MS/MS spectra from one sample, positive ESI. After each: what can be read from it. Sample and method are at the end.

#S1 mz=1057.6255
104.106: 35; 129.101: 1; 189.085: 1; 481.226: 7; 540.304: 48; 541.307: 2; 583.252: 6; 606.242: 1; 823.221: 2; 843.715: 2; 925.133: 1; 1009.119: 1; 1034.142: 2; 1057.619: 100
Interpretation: No annotation.

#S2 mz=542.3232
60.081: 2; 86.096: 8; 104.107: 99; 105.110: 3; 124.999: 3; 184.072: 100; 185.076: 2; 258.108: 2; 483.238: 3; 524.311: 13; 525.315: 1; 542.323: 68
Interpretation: LPC 20:5, C28H48NO7P, [M+H]+; lysophosphatidylcholine by its class-specific fragments.
Assigned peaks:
- 86.096 C5H12N+
- 104.107 C5H14NO+
- 184.072 C5H15NO4P+
- 524.311 C28H47NO6P+ (H2O lost)
- 542.323 C28H49NO7P+ precursor

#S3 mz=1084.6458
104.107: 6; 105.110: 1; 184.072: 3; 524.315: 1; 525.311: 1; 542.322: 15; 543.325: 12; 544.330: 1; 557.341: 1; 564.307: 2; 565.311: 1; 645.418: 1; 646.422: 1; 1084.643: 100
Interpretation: No confident match or formula.

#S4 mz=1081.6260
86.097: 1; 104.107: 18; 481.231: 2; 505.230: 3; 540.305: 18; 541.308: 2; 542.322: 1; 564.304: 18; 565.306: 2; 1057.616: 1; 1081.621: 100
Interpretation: Unknown.

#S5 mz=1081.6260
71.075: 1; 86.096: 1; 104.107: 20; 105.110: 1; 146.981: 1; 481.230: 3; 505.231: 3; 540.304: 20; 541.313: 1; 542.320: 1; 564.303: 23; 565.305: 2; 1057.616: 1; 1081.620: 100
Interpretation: Not annotated.

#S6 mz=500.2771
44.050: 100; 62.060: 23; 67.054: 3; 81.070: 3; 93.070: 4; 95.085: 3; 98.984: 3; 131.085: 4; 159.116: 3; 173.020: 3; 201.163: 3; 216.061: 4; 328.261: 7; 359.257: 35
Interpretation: [M+H]+ of LPE 20:5, C25H42NO7P (rule-based lipid annotation). The chain is known only by its carbons and double bonds.
Assigned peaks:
- 44.050 C2H6N+
- 62.060 C2H8NO+
- 216.061 C5H15NO6P+
- 328.261 C22H34NO+
- 359.257 C23H35O3+

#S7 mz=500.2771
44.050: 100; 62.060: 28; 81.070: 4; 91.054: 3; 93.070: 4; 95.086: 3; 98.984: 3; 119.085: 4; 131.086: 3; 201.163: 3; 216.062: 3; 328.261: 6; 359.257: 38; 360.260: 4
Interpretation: lysophosphatidylethanolamine; LPE 20:5; C25H42NO7P; [M+H]+.
Assigned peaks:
- 44.050 C2H6N+
- 62.060 C2H8NO+
- 328.261 C22H34NO+
- 359.257 C23H35O3+

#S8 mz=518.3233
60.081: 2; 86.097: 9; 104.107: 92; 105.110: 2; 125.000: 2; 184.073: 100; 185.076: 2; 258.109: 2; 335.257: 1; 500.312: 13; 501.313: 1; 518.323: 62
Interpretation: LPC 18:3, C26H48NO7P, [M+H]+; lysophosphatidylcholine by its class-specific fragments. The chain is known only by its carbons and double bonds.
Assigned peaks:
- 86.097 C5H12N+
- 104.107 C5H14NO+
- 184.073 C5H15NO4P+
- 500.312 C26H47NO6P+ (H2O lost)
- 518.323 C26H49NO7P+ precursor

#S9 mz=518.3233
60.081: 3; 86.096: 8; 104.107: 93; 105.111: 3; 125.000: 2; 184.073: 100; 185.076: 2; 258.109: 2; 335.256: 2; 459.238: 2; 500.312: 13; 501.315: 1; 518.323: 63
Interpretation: Lipid: LPC 18:3 (C26H48NO7P, [M+H]+). The chain is known only by its carbons and double bonds.
Assigned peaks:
- 86.096 C5H12N+
- 104.107 C5H14NO+
- 184.073 C5H15NO4P+
- 500.312 C26H47NO6P+ (H2O lost)
- 518.323 C26H49NO7P+ precursor

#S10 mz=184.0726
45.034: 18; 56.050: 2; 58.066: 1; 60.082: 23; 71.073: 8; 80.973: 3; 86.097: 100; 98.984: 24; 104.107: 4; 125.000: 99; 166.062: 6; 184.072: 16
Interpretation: The ion is C5H15NO4P+.
Assigned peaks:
- 45.034 C2H5O+
- 60.082 C3H10N+
- 86.097 C5H12N+ (H3PO4 lost)
- 98.984 H4O4P+ (C5H11N lost)
- 125.000 C2H6O4P+ (C3H9N lost)
- 166.062 C5H13NO3P+ (H2O lost)
- 184.072 C5H15NO4P+ precursor

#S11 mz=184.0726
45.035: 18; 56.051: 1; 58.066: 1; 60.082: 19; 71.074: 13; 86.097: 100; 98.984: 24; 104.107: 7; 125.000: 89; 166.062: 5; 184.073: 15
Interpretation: The ion is C5H15NO4P+. May be an in-source fragment.
Assigned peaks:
- 45.035 C2H5O+
- 60.082 C3H10N+
- 86.097 C5H12N+ (H3PO4 lost)
- 98.984 H4O4P+ (C5H11N lost)
- 104.107 C5H14NO+ (HPO3 lost)
- 125.000 C2H6O4P+ (C3H9N lost)
- 166.062 C5H13NO3P+ (H2O lost)
- 184.073 C5H15NO4P+ precursor

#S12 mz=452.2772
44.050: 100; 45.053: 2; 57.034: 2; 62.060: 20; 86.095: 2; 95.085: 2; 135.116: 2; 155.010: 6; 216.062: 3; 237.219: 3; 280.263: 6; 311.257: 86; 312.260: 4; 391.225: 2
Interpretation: lysophosphatidylethanolamine; LPE 16:1; C21H42NO7P; [M+H]+. The chain is known only by its carbons and double bonds.
Assigned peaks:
- 44.050 C2H6N+
- 62.060 C2H8NO+
- 155.010 C3H8O5P+
- 280.263 C18H34NO+
- 311.257 C19H35O3+

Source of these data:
Source: Homo sapiens
MS platform: 6545 Q-TOF LC/MS
Study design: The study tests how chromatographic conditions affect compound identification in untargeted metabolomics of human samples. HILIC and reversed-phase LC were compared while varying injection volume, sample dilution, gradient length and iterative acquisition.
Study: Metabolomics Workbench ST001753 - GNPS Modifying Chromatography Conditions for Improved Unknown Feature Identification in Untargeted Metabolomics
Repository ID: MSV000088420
